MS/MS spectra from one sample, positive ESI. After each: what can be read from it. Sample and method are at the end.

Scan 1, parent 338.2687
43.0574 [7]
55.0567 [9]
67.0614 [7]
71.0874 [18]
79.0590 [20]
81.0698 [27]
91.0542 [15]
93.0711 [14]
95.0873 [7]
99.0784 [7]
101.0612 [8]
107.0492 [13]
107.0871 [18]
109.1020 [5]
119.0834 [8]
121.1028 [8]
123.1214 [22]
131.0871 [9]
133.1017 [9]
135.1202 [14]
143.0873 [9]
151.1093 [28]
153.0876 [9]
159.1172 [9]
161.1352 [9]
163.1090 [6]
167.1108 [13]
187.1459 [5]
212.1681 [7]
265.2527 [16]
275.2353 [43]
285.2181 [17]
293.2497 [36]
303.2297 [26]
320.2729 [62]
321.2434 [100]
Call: The ion is C20H36NO3+. It comes off at 397 s.
Structure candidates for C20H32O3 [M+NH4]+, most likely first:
  CC1=CC(=O)CC2C1(C)CCC(C)C2(C)CCC(C)CC(=O)O, p=0.14
  other, p=0.86
Peaks:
  321.2434: C20H33O3+ (loss of NH3)
  303.2297: C20H31O2+ (loss of H2O + NH3)
  293.2497: C19H33O2+ (loss of CH3NO)
  275.2353: C19H31O+ (loss of CH5NO2)
  265.2527: C18H33O+ (loss of C2H3NO2)
  159.1172: C12H15+
  143.0873: C11H11+
  133.1017: C10H13+
  131.0871: C10H11+
  121.1028: C9H13+
  109.1020: C8H13+
  107.0871: C8H11+
  107.0492: C7H7O+
  101.0612: C5H9O2+
  95.0873: C7H11+
  93.0711: C7H9+
  91.0542: C7H7+
  81.0698: C6H9+
  71.0874: C5H11+

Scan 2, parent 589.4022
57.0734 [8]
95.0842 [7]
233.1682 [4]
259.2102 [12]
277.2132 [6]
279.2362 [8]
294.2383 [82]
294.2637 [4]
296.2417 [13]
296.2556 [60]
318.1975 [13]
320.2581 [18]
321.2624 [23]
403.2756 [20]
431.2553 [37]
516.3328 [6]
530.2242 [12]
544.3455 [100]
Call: Unknown. It comes off at 398 s.

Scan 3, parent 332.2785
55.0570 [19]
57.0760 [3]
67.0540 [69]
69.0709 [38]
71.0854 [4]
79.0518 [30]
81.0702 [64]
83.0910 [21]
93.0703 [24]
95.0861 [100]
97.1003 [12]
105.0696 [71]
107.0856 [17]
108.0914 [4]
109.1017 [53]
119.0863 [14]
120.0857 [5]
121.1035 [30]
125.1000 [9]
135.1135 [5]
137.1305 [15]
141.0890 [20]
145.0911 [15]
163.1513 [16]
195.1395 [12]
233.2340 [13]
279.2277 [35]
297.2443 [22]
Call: C18H38NO4+; most likely C18H34O4 as [M+NH4]+. No structure assigned. Likely class: Fatty Acyls. It comes off at 417 s.
Peaks:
  297.2443: C18H33O3+ (loss of H2O + NH3)
  119.0863: C9H11+
  109.1017: C8H13+
  107.0856: C8H11+
  105.0696: C8H9+
  97.1003: C7H13+
  95.0861: C7H11+
  93.0703: C7H9+
  81.0702: C6H9+
  69.0709: C5H9+
  67.0540: C5H7+

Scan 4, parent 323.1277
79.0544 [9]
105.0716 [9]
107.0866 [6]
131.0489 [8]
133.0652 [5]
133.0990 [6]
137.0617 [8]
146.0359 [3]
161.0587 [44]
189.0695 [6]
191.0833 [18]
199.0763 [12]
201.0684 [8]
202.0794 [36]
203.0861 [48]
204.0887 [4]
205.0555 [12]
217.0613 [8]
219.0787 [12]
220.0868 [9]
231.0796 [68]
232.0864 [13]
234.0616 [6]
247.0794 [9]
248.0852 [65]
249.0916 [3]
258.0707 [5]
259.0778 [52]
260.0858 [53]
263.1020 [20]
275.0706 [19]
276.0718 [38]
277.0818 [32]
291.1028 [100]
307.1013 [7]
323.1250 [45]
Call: The ion is C20H19O4+. It comes off at 422 s.
Peaks:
  323.1250: precursor
  291.1028: C19H15O3+ (loss of CH4O)
  275.0706: C18H11O3+ (loss of C2H8O)
  259.0778: C18H11O2+ (loss of C2H8O2)
  231.0796: C17H11O+ (loss of C3H8O3)
  219.0787: C16H11O+
  203.0861: C16H11+
  201.0684: C16H9+
  199.0763: C13H11O2+
  189.0695: C15H9+
  161.0587: C10H9O2+
  137.0617: C8H9O2+
  133.0652: C9H9O+
  131.0489: C9H7O+
  107.0866: C8H11+
  105.0716: C8H9+
  79.0544: C6H7+

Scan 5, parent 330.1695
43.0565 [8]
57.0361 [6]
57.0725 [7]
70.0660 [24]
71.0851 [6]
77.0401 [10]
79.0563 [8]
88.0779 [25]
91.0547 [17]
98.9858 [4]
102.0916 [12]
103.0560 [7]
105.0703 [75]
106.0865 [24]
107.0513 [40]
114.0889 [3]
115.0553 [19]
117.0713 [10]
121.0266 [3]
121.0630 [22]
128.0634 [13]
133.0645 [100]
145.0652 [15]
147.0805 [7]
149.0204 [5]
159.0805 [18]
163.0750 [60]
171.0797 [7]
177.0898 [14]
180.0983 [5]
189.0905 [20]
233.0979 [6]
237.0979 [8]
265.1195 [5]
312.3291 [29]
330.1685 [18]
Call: The ion is C19H24NO4+. It comes off at 434 s.
Peaks:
  330.1685: precursor
  233.0979: C17H13O+ (loss of C2H11NO3)
  189.0905: C12H13O2+
  177.0898: C11H13O2+
  171.0797: C12H11O+
  163.0750: C10H11O2+
  159.0805: C11H11O+
  147.0805: C10H11O+
  145.0652: C10H9O+
  133.0645: C9H9O+
  117.0713: C9H9+
  115.0553: C9H7+
  107.0513: C7H7O+
  105.0703: C8H9+
  103.0560: C8H7+
  91.0547: C7H7+
  79.0563: C6H7+
  77.0401: C6H5+
  71.0851: C5H11+

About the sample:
Acquired on: TripleTOF 5600
Sample: run type: pooled QC; method: positive mode, TripleTOF 5600
Data set: Nitrogen deposition soil samples
Tags: untargeted soil metabolomics
